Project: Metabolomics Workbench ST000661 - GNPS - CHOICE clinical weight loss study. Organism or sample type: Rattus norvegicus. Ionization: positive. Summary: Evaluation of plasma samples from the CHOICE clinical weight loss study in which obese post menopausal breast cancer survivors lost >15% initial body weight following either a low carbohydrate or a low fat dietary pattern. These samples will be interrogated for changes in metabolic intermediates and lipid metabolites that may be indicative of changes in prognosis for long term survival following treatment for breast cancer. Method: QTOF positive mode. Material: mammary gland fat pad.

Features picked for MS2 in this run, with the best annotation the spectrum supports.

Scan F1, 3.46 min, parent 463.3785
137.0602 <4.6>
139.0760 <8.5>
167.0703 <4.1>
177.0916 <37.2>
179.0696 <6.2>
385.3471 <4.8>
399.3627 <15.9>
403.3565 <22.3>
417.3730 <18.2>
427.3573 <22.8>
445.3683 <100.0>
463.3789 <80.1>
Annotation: Ion formula C29H51O4+; adduct and structure open. (p = 1.00).
Peaks:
  137.0602 = C8H9O2+
  139.0760 = C8H11O2+
  167.0703 = C9H11O3+
  177.0916 = C11H13O2+
  179.0696 = C10H11O3+
  385.3471 = C27H45O+ (C2H6O3 lost)
  399.3627 = C28H47O+ (CH2O2 + H2O lost)
  403.3565 = C27H47O2+ (C2H4O2 lost)
  417.3730 = C28H49O2+ (CH2O2 lost)
  427.3573 = C29H47O2+ (2 H2O lost)
  445.3683 = C29H49O3+ (H2O lost)
  463.3789 = precursor

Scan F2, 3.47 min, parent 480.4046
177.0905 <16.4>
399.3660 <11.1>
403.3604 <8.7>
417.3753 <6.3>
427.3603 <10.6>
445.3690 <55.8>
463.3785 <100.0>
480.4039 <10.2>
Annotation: Ion formula C29H54NO4+; adduct and structure open. (p = 1.00).
Peaks:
  177.0905 = C11H13O2+
  403.3604 = C27H47O2+ (C2H7NO2 lost)
  417.3753 = C28H49O2+ (CH5NO2 lost)
  427.3603 = C29H47O2+ (2 H2O + NH3 lost)
  445.3690 = C29H49O3+ (H2O + NH3 lost)
  463.3785 = C29H51O4+ (NH3 lost)
  480.4039 = precursor

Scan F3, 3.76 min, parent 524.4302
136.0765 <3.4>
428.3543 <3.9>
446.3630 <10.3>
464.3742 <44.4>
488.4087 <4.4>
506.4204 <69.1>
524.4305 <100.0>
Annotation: Best ion formula, uncertain: C31H58NO5+. (p = 0.73).
Peaks:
  136.0765 = C8H10NO+
  428.3543 = C28H46NO2+ (C3H12O3 lost)
  446.3630 = C28H48NO3+ (C3H10O2 lost)
  464.3742 = C28H50NO4+ (C3H8O lost)
  488.4087 = C31H54NO3+ (2 H2O lost)
  506.4204 = C31H56NO4+ (H2O lost)
  524.4305 = precursor

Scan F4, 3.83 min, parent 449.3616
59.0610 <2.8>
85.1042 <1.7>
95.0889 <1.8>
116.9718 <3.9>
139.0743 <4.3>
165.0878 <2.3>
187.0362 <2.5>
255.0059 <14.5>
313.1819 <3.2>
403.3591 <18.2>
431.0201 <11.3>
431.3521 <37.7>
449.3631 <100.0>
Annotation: Ion formula C28H49O4+; adduct and structure open. (p = 0.92).
Peaks:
  403.3591 = C27H47O2+ (CH2O2 lost)
  431.3521 = C28H47O3+ (H2O lost)
  449.3631 = precursor
Ranked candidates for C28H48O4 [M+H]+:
  Typhasterol, CC(C)C(C)C(O)C(O)C(C)C1CCC2C3CC(=O)C4CC(O)CCC4(C)C3CCC12C, p=0.32
  CC(C)C(C)C(O)C(O)C(C)C1CCC2C3COC(=O)C4CCCCC4(C)C3CCC12C, p=0.04
  something else, p=0.64

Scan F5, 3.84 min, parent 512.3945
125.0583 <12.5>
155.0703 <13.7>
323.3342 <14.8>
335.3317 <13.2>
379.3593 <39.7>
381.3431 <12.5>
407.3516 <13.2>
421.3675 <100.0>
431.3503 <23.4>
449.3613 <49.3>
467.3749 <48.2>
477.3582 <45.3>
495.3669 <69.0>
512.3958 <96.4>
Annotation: C29H54NO6+; most likely C29H50O6 as [M+NH4]+. No structure assigned. (p = 0.87).
Peaks:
  155.0703 = C8H11O3+
  335.3317 = C23H43O+ (C6H11NO5 lost)
  379.3593 = C25H47O2+ (C4H7NO4 lost)
  407.3516 = C26H47O3+ (C3H7NO3 lost)
  421.3675 = C27H49O3+ (C2H5NO3 lost)
  449.3613 = C28H49O4+ (CH5NO2 lost)
  467.3749 = C28H51O5+ (CH3NO lost)
  477.3582 = C29H49O5+ (H2O + NH3 lost)
  495.3669 = C29H51O6+ (NH3 lost)
  512.3958 = precursor

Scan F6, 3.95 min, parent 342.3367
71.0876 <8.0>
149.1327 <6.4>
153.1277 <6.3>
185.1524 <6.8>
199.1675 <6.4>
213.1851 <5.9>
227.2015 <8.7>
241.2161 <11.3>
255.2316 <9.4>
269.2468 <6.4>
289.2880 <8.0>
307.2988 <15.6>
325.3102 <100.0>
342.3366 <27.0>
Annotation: Ion formula C21H44NO2+; adduct and structure open. (p = 0.99).
Peaks:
  149.1327 = C11H17+ (C10H27NO2 lost)
  153.1277 = C10H17O+ (C11H27NO lost)
  213.1851 = C13H25O2+ (C8H19N lost)
  227.2015 = C14H27O2+ (C7H17N lost)
  241.2161 = C15H29O2+ (C6H15N lost)
  255.2316 = C16H31O2+ (C5H13N lost)
  269.2468 = C17H33O2+ (C4H11N lost)
  289.2880 = C21H37+ (2 H2O + NH3 lost)
  307.2988 = C21H39O+ (H2O + NH3 lost)
  325.3102 = C21H41O2+ (NH3 lost)
  342.3366 = precursor
Ranked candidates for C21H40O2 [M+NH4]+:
  10-[(1R,2S)-2-octylcyclopropyl]decanoic acid, CCCCCCCCC1CC1CCCCCCCCCC(=O)O, p=0.10
  something else, p=0.90

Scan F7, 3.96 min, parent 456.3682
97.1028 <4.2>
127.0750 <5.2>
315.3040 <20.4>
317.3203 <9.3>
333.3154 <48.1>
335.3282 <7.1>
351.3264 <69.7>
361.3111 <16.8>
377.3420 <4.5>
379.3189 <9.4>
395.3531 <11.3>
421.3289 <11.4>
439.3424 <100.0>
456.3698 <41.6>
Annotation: C26H50NO5+; most likely C26H46O5 as [M+NH4]+. No structure assigned. Likely class: Fatty Acyls. (p = 0.99).
Peaks:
  127.0750 = C7H11O2+
  315.3040 = C23H39+ (C3H11NO5 lost)
  317.3203 = C23H41+ (C3H9NO5 lost)
  333.3154 = C23H41O+ (C3H9NO4 lost)
  351.3264 = C23H43O2+ (C3H7NO3 lost)
  361.3111 = C24H41O2+ (C2H9NO3 lost)
  377.3420 = C25H45O2+ (CH5NO3 lost)
  395.3531 = C25H47O3+ (CH3NO2 lost)
  439.3424 = C26H47O5+ (NH3 lost)
  456.3698 = precursor
Ranked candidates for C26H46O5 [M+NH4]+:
  CCCCCCCCCCCCCCCCCC=C1CC(CO)(COC(C)=O)OC1=O, p=0.46
  something else, p=0.54

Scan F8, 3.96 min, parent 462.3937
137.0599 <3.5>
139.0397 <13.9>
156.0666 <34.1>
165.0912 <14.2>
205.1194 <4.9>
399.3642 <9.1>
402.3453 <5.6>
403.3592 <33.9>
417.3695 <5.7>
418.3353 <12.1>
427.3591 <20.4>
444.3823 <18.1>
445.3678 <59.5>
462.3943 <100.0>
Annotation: Ion formula C29H52NO3+; adduct and structure open. (p = 0.96).
Peaks:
  137.0599 = C8H9O2+
  139.0397 = C7H7O3+
  156.0666 = C7H10NO3+
  165.0912 = C10H13O2+
  399.3642 = C28H47O+ (CH5NO2 lost)
  403.3592 = C27H47O2+ (C2H5NO lost)
  418.3353 = C26H44NO3+ (C3H8 lost)
  427.3591 = C29H47O2+ (H2O + NH3 lost)
  444.3823 = C29H50NO2+ (H2O lost)
  445.3678 = C29H49O3+ (NH3 lost)
  462.3943 = precursor
